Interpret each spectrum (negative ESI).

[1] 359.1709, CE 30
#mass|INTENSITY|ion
56.065|10|
59.014|100|C2H3O2-
62.075|10|
87.009|10|C3H3O3-
87.045|13|C4H7O2-
87.868|10|
269.983|10|
299.153|12|
ID: Ion formula C17H27O8-; adduct and structure open. Retention time: 884 s.

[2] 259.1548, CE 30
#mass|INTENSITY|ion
57.035|21|C3H5O-
59.014|72|C2H3O2-
87.009|100|C3H3O3-
97.066|22|C6H9O-
99.045|27|C5H7O2-
143.072|26|C7H11O3-
198.060|15|
259.154|31|C13H23O5- (precursor)
ID: Ion formula C13H23O5-; adduct and structure open. Retention time: 887 s.

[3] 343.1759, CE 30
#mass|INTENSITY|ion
54.042|19|
59.014|100|C2H3O2-
87.009|23|C3H3O3-
325.238|23|
ID: Ion formula C17H27O7-; adduct and structure open. Retention time: 887 s.

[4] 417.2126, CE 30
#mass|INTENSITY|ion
57.034|12|C3H5O-
59.014|100|C2H3O2-
87.009|10|C3H3O3-
143.071|15|C7H11O3-
290.000|12|
ID: Ion formula C20H33O9-; adduct and structure open. Retention time: 885 s.

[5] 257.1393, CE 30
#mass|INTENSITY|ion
57.034|40|C3H5O-
69.954|26|
79.943|25|
87.009|59|C3H3O3-
153.092|43|C9H13O2-
257.139|100|C13H21O5- (precursor)
ID: Ion formula C13H21O5-; adduct and structure open. Retention time: 884 s.

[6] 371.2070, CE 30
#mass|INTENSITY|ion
57.035|23|C3H5O-
59.014|100|C2H3O2-
170.180|24|
189.951|24|
ID: Ion formula C19H31O7-; adduct and structure open. Retention time: 886 s.

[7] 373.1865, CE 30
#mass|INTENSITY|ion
57.035|18|C3H5O-
59.014|100|C2H3O2-
87.009|20|C3H3O3-
111.948|16|
113.062|24|C6H9O2-
143.070|16|
185.782|15|
ID: Ion formula C18H29O8-; adduct and structure open. Retention time: 888 s.

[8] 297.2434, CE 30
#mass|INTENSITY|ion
57.034|1|C3H5O-
59.014|3|C2H3O2-
73.029|1|C3H5O2-
83.050|1|C5H7O-
87.009|2|C3H3O3-
97.066|1|C6H9O-
111.045|1|C6H7O2-
121.029|1|
127.040|1|C6H7O3-
137.061|1|C8H9O2-
165.092|1|
195.140|1|
215.092|1|
253.108|1|
253.144|1|
253.181|2|C15H25O3-
253.217|1|C16H29O2-
253.254|1|C17H33O-
279.197|1|
279.231|1|
297.243|100|C18H33O3- (precursor)
ID: C18H33O3-; most likely C18H34O3 as [M-H]-. No structure assigned. Retention time: 885 s.

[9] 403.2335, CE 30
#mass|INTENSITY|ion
56.978|19|
59.014|100|C2H3O2-
94.969|20|
97.066|28|C6H9O-
108.067|22|
113.061|45|C6H9O2-
353.402|23|
ID: Ion formula C20H35O8-; adduct and structure open. Retention time: 887 s.

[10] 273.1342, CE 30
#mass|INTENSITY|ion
57.035|20|C3H5O-
59.014|79|C2H3O2-
80.953|21|
87.009|71|C3H3O3-
101.876|18|
147.036|18|
148.148|20|
213.076|100|C10H13O5-
273.136|70|C13H21O6- (precursor)
ID: Ion formula C13H21O6-; adduct and structure open. Retention time: 885 s.

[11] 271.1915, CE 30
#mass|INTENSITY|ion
59.014|68|C2H3O2-
73.030|28|C3H5O2-
87.009|50|C3H3O3-
271.191|100|C15H27O4- (precursor)
ID: Ion formula C15H27O4-; adduct and structure open. Retention time: 887 s.

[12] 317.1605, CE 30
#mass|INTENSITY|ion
59.014|100|C2H3O2-
87.009|66|C3H3O3-
95.050|25|C6H7O-
99.045|92|C5H7O2-
113.061|26|C6H9O2-
116.843|27|
143.072|49|C7H11O3-
200.121|25|C14H16O-•
317.159|48|C15H25O7- (precursor)
ID: Ion formula C15H25O7-; adduct and structure open. Retention time: 886 s.

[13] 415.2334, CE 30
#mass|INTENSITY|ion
59.014|100|C2H3O2-
87.009|33|C3H3O3-
89.863|14|
99.045|18|C5H7O2-
395.323|13|
415.232|28|C21H35O8- (precursor)
ID: Ion formula C21H35O8-; adduct and structure open. Retention time: 884 s.

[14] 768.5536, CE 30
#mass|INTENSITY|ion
279.233|14|C18H31O2-
281.249|27|C18H33O2-
283.264|26|C18H35O2-
293.248|100|C19H33O2-
295.265|27|C19H35O2-
297.811|11|
305.247|81|
307.265|31|
492.322|9|
768.551|12|C43H79NO8P- (precursor)
ID: C43H79NO8P-; most likely C43H80NO8P as [M-H]-. No structure assigned. Retention time: 884 s.

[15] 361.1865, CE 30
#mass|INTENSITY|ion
57.035|32|C3H5O-
59.014|100|C2H3O2-
70.001|23|
73.029|38|C3H5O2-
97.065|25|C6H9O-
129.019|27|C5H5O4-
255.961|31|
353.988|24|
ID: Ion formula C17H29O8-; adduct and structure open. Retention time: 884 s.

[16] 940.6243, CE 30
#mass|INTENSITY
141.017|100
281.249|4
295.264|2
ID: Unknown. Retention time: 888 s.

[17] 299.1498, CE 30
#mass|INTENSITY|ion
57.035|46|C3H5O-
59.014|100|C2H3O2-
87.009|71|C3H3O3-
113.060|47|C6H9O2-
299.150|94|C15H23O6- (precursor)
ID: Ion formula C15H23O6-; adduct and structure open. Retention time: 885 s.

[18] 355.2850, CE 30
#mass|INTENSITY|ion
59.014|100|C2H3O2-
64.987|35|
114.886|33|
355.287|99|C21H39O4- (precursor)
ID: Ion formula C21H39O4-; adduct and structure open. Retention time: 887 s.

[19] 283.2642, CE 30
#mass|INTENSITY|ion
57.035|1|C3H5O-
59.014|1|C2H3O2-
83.050|1|C5H7O-
99.045|1|C5H7O2-
239.201|1|C15H27O2-
283.264|100|C18H35O2- (precursor)
ID: Ion formula C18H35O2-; adduct and structure open. Retention time: 886 s.

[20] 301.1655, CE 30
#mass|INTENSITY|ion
57.034|33|C3H5O-
57.980|18|
59.014|100|C2H3O2-
87.009|18|C3H3O3-
92.056|18|
99.045|23|C5H7O2-
152.899|14|
301.168|30|C15H25O6- (precursor)
ID: Ion formula C15H25O6-; adduct and structure open. Retention time: 888 s.

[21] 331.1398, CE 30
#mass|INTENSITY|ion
53.962|7|
59.014|100|C2H3O2-
73.030|9|C3H5O2-
87.009|13|C3H3O3-
113.025|7|C5H5O3-
271.120|13|C13H19O6-
ID: Ion formula C15H23O8-; adduct and structure open. Retention time: 888 s.

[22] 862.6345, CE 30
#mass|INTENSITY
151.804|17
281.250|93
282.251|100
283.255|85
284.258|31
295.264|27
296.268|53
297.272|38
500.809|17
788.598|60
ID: Unknown. Retention time: 886 s.

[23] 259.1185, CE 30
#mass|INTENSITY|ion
59.014|68|C2H3O2-
87.008|80|C3H3O3-
87.884|12|
99.045|17|C5H7O2-
111.081|22|C7H11O-
127.040|12|C6H7O3-
259.119|100|C12H19O6- (precursor)
ID: Ion formula C12H19O6-; adduct and structure open. Retention time: 888 s.

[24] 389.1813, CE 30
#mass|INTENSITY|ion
57.025|5|
59.014|100|C2H3O2-
97.066|5|C6H9O-
143.071|5|C7H11O3-
ID: Ion formula C18H29O9-; adduct and structure open. Retention time: 887 s.

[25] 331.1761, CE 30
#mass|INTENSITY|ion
59.014|100|C2H3O2-
67.962|8|
87.009|11|C3H3O3-
143.073|9|
271.117|11|
271.740|8|
331.176|9|C16H27O7- (precursor)
ID: Ion formula C16H27O7-; adduct and structure open. Retention time: 884 s.

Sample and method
Mass spectrometer: Thermo Orbitrap ID-X Tribrid
Preparation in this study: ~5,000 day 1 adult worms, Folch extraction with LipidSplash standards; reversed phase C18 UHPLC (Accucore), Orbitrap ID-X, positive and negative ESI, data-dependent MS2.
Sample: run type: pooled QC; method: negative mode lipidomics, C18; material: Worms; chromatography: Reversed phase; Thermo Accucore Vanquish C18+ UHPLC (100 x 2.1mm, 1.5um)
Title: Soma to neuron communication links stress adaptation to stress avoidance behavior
